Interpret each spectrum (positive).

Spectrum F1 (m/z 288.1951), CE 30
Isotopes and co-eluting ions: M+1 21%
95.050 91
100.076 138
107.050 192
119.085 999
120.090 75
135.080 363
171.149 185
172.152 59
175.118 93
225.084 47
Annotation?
C18H26NO2+; most likely C18H22O2 as [M+NH4]+. No structure assigned. Class: Benzene and substituted derivatives. (p = 0.98). tR 1.9 min.
Fragment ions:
  135.080: C9H11O+ (loss of C9H15NO)
  119.085: C9H11+ (loss of C9H15NO2)
  107.050: C7H7O+ (loss of C11H19NO)
  95.050: C6H7O+ (loss of C12H19NO)

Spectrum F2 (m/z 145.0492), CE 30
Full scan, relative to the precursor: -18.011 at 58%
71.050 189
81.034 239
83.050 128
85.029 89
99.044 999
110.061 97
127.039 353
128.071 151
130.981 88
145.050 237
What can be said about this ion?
Composition C6H9O4+; not identified further. Possibly formed in the source. (p = 1.00). tR 1.9 min.
Fragment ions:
  145.050: C6H9O4+ precursor
  127.039: C6H7O3+ (loss of H2O)
  99.044: C5H7O2+ (loss of CH2O2)
  85.029: C4H5O2+ (loss of C2H4O2)
  83.050: C5H7O+ (loss of CH2O3)
  81.034: C5H5O+ (loss of CH2O2 + H2O)
  71.050: C4H7O+ (loss of C2H2O3)

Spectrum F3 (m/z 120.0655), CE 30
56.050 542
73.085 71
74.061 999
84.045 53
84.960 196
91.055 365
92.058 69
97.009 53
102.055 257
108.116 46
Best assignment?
C4H10NO3+; most likely C4H9NO3 as [M+H]+. No structure assigned. Class: Carboxylic acids and derivatives. (p = 0.96). tR 1.9 min.
Possible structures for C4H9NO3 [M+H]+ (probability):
  threonine, CC(O)C(N)C(=O)O (0.15)
  something else (0.85)
Fragment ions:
  102.055: C4H8NO2+ (loss of H2O)
  84.045: C4H6NO+ (loss of 2 H2O)
  74.061: C3H8NO+ (loss of CH2O2)
  56.050: C3H6N+ (loss of CH2O2 + H2O)

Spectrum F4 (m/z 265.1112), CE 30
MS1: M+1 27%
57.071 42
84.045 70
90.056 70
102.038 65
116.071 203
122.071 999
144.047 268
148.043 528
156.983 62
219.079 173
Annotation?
Composition C12H17N4OS+; not identified further. (p = 0.99). tR 2.0 min.
Fragment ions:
  122.071: C6H8N3+ (loss of C6H9NOS)
  102.038: C4H8NS+ (loss of C8H9N3O)
  84.045: C4H6NO+ (loss of C8H11N3S)
  57.071: C4H9+

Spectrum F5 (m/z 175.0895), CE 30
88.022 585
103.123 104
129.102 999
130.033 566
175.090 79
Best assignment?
Composition C7H15N2OS+; not identified further. (p = 0.92). tR 2.0 min.
Possible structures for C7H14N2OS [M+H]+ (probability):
  N,N-dimethylmorpholine-4-carbothioamide, CN(C)C(=S)N1CCOCC1 (0.06)
  S-(2-aminoethyl) pyrrolidine-2-carbothioate, NCCSC(=O)C1CCCN1 (0.04)
  something else (0.90)
Fragment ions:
  175.090: C7H15N2OS+ precursor
  130.033: C5H8NOS+ (loss of C2H7N)
  129.102: C6H13N2O+ (loss of CH2S)
  103.123: C5H15N2+ (loss of C2OS)
  88.022: C3H6NS+ (loss of C4H9NO)

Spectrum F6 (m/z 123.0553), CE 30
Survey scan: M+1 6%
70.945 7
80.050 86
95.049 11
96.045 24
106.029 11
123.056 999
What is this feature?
Nicotinamide, NC(=O)c1cccnc1; C6H6N2O, [M+H]+. No standard was run. (p = 0.91). tR 2.0 min.
Possible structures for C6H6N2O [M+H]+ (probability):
  Nicotinamide, NC(=O)c1cccnc1 (0.91)
  something else (0.09)
Fragment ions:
  123.056: C6H7N2O+ precursor
  106.029: C6H4NO+ (loss of NH3)
  96.045: C5H6NO+ (loss of HCN)
  80.050: C5H6N+ (loss of HNCO)

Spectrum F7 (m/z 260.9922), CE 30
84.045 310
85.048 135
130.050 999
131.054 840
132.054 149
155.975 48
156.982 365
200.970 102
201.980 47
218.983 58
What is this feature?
No confident match or formula. tR 2.0 min.

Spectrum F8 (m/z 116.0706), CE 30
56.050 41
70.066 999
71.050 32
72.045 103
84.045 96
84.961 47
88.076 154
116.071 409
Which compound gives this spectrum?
Composition C5H10NO2+; not identified further. Possibly formed in the source. (p = 1.00). tR 2.0 min.
Fragment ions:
  116.071: C5H10NO2+ precursor
  88.076: C4H10NO+ (loss of CO)
  84.045: C4H6NO+ (loss of CH4O)
  72.045: C3H6NO+ (loss of C2H4O)
  70.066: C4H8N+ (loss of CH2O2)
  56.050: C3H6N+ (loss of C2H4O2)

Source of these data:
Organism or sample type: Homo sapiens
Acquired on: Agilent 6545 QTOF
Preparation in this study: Cells washed with PBS, extracted with ice-cold 80% methanol by freeze-thaw cycles, lyophilized; reversed-phase C18 LC with Agilent 6545 QTOF, m/z 100-1200, DDA MS/MS.
Material: breast cancer cells
Strain: MDA-MB-231
Genotype: control (empty vector)
Extract: 80% methanol
Sample: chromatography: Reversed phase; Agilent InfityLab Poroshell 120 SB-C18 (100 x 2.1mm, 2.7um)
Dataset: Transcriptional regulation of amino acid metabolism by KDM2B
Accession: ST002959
